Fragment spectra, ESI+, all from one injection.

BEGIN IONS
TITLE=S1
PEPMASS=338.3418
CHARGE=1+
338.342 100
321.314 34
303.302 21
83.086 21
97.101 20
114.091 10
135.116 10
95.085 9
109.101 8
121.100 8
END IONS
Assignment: Lipid FA 22:1 amide (C22H43NO, [M+H]+), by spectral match. (fatty acid amide). RT = 7.9 min.
Annotated peaks: 83.086 = C6H11+; 95.085 = C7H11+; 97.101 = C7H13+; 109.101 = C8H13+; 114.091 = C6H12NO+; 121.100 = C9H13+; 135.116 = C10H15+; 303.302 = C22H39+ loss of H2O + NH3; 321.314 = C22H41O+ loss of NH3; 338.342 = C22H44NO+ precursor

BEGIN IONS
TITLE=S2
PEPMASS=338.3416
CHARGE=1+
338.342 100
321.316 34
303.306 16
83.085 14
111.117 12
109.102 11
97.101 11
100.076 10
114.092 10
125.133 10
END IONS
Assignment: Lipid FA 22:1 amide (C22H43NO, [M+H]+), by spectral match. The chain is known only by its carbons and double bonds. RT = 7.9 min.
Annotated peaks: 83.085 = C6H11+; 97.101 = C7H13+; 100.076 = C5H10NO+; 109.102 = C8H13+; 111.117 = C8H15+; 114.092 = C6H12NO+; 125.133 = C9H17+; 303.306 = C22H39+ loss of H2O + NH3; 321.316 = C22H41O+ loss of NH3; 338.342 = C22H44NO+ precursor

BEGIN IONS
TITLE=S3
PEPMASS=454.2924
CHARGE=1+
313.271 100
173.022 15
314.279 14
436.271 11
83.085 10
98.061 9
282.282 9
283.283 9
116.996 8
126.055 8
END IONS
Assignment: lysophosphatidylethanolamine; LPE 16:0; C21H44NO7P; [M+H]+. Branching and the place of the chain on the backbone are not determined. RT = 4.8 min.
Annotated peaks: 83.085 = C6H11+; 98.061 = C5H8NO+; 126.055 = C6H8NO2+; 313.271 = C19H37O3+

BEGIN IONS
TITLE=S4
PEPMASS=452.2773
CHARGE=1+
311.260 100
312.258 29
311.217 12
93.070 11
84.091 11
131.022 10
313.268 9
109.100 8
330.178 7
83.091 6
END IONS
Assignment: lysophosphatidylethanolamine; LPE 16:1; C21H42NO7P; [M+H]+. RT = 4.2 min.
Annotated peaks: 93.070 = C7H9+; 109.100 = C8H13+; 311.217 = C18H31O4+

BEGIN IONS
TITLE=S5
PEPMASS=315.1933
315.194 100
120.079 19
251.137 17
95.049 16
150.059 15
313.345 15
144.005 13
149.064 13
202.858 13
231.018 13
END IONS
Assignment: Not annotated. RT = 5.4 min

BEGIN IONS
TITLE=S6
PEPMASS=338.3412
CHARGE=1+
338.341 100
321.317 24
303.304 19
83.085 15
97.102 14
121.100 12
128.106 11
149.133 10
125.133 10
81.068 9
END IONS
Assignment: C22H43NO, [M+H]+: FA 22:1 amide or an isomer (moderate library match). Class: fatty acid amide. RT = 7.9 min.
Annotated peaks: 81.068 = C6H9+; 83.085 = C6H11+; 97.102 = C7H13+; 121.100 = C9H13+; 125.133 = C9H17+; 128.106 = C7H14NO+; 149.133 = C11H17+; 303.304 = C22H39+ loss of H2O + NH3; 321.317 = C22H41O+ loss of NH3; 338.341 = C22H44NO+ precursor

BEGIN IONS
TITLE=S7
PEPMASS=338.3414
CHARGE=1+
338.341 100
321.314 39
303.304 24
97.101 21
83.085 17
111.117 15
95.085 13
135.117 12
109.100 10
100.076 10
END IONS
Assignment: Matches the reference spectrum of FA 22:1 amide: C22H43NO, ion [M+H]+. The chain is known only by its carbons and double bonds. Class: fatty acid amide. RT = 7.8 min.
Annotated peaks: 83.085 = C6H11+; 95.085 = C7H11+; 97.101 = C7H13+; 100.076 = C5H10NO+; 109.100 = C8H13+; 111.117 = C8H15+; 135.117 = C10H15+; 303.304 = C22H39+ loss of H2O + NH3; 321.314 = C22H41O+ loss of NH3; 338.341 = C22H44NO+ precursor

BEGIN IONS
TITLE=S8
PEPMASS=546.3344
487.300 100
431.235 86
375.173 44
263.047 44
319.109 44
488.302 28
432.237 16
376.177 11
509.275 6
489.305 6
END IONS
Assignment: Not annotated. RT = 6.2 min

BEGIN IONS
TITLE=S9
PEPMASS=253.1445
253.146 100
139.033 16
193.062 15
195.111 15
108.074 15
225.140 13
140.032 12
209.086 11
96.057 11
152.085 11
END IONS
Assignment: No annotation. RT = 3.9 min

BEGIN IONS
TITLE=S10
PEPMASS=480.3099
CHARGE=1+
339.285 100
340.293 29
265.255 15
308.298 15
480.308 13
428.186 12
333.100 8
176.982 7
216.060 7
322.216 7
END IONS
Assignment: Level 3: LPE 18:1 | C23H46NO7P | [M+H]+. RT = 4.9 min.
Annotated peaks: 216.060 = C5H15NO6P+; 322.216 = C15H33NO4P+; 339.285 = C21H39O3+; 480.308 = C23H47NO7P+ precursor

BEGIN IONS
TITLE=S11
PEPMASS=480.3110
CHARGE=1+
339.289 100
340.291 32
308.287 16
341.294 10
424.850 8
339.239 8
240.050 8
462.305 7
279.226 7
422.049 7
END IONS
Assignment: Fragments are those of a lysophosphatidylethanolamine. Mass fits LPE 18:1, C23H46NO7P, as [M+H]+. RT = 4.9 min.
Annotated peaks: 339.289 = C21H39O3+

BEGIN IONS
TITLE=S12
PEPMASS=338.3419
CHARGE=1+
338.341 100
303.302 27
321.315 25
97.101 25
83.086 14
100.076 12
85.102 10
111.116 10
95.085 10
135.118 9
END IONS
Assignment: C22H44NO+; most likely C22H43NO as [M+H]+. No structure assigned. Likely class: Fatty Acyls. RT = 7.8 min.
Annotated peaks: 83.086 = C6H11+; 85.102 = C6H13+; 95.085 = C7H11+; 97.101 = C7H13+; 100.076 = C5H10NO+; 111.116 = C8H15+; 135.118 = C10H15+; 303.302 = C22H39+ loss of H2O + NH3; 321.315 = C22H41O+ loss of NH3; 338.341 = C22H44NO+ precursor

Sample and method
Source: Escherichia coli
Mass spectrometer: maXis 4G
Study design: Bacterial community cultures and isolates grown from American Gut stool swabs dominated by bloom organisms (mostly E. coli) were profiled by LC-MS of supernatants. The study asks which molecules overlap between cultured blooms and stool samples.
Material: culture supernatant
Extract: solid-phase extraction, methanol eluate
Medium: tryptic soy broth
Project: AMG Bloom Attack
